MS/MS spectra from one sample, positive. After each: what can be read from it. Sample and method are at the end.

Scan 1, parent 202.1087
79.0294=10 C4H3N2+
93.0449=10 C5H5N2+
120.0558=21 C6H6N3+ loss of C4H6N2
121.0636=6
134.0714=6 C7H8N3+ loss of C3H4N2
161.0824=100 C8H9N4+ loss of C2H3N
162.0898=4
175.0980=4 C9H11N4+ loss of HCN
179.0929=18
202.1088=44 precursor
Interpretation: The ion is C10H12N5+. RT = 712 s

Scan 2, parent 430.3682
81.0701=9 C6H9+
91.0542=18 C7H7+
93.0700=49 C7H9+
119.0857=72 C9H11+
136.1123=100 C9H14N+
138.1281=8 C9H16N+
151.1119=31 C10H15O+
168.1385=50 C10H18NO+
398.3431=8 C27H44NO+ loss of CH4O
430.3690=36 precursor
Interpretation: The ion is C28H48NO2+. RT = 709 s

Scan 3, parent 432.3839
91.0543=21 C7H7+
93.0700=63 C7H9+
110.0965=8 C7H12N+
119.0856=75 C9H11+
133.1013=26 C10H13+
136.1122=100 C9H14N+
151.1119=47 C10H15O+
168.1385=53 C10H18NO+
282.2790=8 C18H36NO+
432.3843=18 precursor
Interpretation: The ion is C28H50NO2+. RT = 707 s

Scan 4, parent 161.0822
79.0293=15 C4H3N2+ loss of C4H6N2
93.0449=19 C5H5N2+ loss of C3H4N2
95.0605=4
96.0445=4
119.0605=4
120.0558=71 C6H6N3+ loss of C2H3N
121.0636=93 C6H7N3+•
134.0715=13 C7H8N3+ loss of HCN
138.0663=14
161.0825=100 precursor
Interpretation: The ion is C8H9N4+. RT = 708 s

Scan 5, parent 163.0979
81.0450=33 C4H5N2+ loss of C4H6N2
82.0528=31
95.0605=10 C5H7N2+ loss of C3H4N2
97.0762=19 C5H9N2+ loss of C3H2N2
121.0761=4
122.0714=100 C6H8N3+ loss of C2H3N
123.0792=32 C6H9N3+•
136.0871=45 C7H10N3+ loss of HCN
140.0820=13
163.0980=91 precursor
Interpretation: The ion is C8H11N4+. RT = 709 s

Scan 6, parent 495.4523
93.0701=48 C7H9+
95.0856=28 C7H11+
119.0857=45 C9H11+
133.1015=23 C10H13+
136.1122=29 C9H14N+
137.0964=29 C9H13O+
151.1119=23 C10H15O+
154.1229=100 C9H16NO+
282.2793=40 C18H36NO+
418.3685=17 C27H48NO2+ loss of C3H11NO
Interpretation: The ion is C30H59N2O3+. This ion alone may not settle the call. RT = 712 s

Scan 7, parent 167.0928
109.0761=3
111.0917=1
124.0871=2
125.0822=100 C5H9N4+ loss of C2H2O
126.0858=2
126.1023=2
139.1229=2
150.1027=4
167.0928=12 precursor
Interpretation: Likely formula C7H10N4O ([M+H]+, ion C7H11N4O+). Likely class: Organonitrogen compounds. RT = 707 s.
Ranked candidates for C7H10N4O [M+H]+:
  CC(=O)Nc1nc(C)nc(C)n1 (in silico) 0.06
  CC(=O)Nc1nnc(C)c(C)n1 (in silico) 0.05
  N-[6-(methylamino)pyrimidin-4-yl]acetamide, CNc1cc(NC(C)=O)ncn1 0.04
  none of these 0.85

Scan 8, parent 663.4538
147.1166=1
251.0468=2
327.0782=23
383.1408=39 C22H24O4P+
439.2034=56 C26H32O4P+
495.2661=100 C30H40O4P+
551.3286=59 C34H48O4P+
607.3913=35 C38H56O4P+ loss of C4H8
663.4540=7 precursor
Interpretation: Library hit: Tris(2,4-di-tert-butylphenyl)phosphate; C42H63O4P; [M+H]+; CC(C)(C)c1ccc(OP(=O)(Oc2ccc(C(C)(C)C)cc2C(C)(C)C)Oc2ccc(C(C)(C)C)cc2C(C)(C)C)c(C(C)(C)C)c1. (Organic acids and derivatives / Organic phosphoric acids and derivatives). RT = 713 s

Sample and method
Source given for the study: environmental samples
Acquired on: Q Exactive
Study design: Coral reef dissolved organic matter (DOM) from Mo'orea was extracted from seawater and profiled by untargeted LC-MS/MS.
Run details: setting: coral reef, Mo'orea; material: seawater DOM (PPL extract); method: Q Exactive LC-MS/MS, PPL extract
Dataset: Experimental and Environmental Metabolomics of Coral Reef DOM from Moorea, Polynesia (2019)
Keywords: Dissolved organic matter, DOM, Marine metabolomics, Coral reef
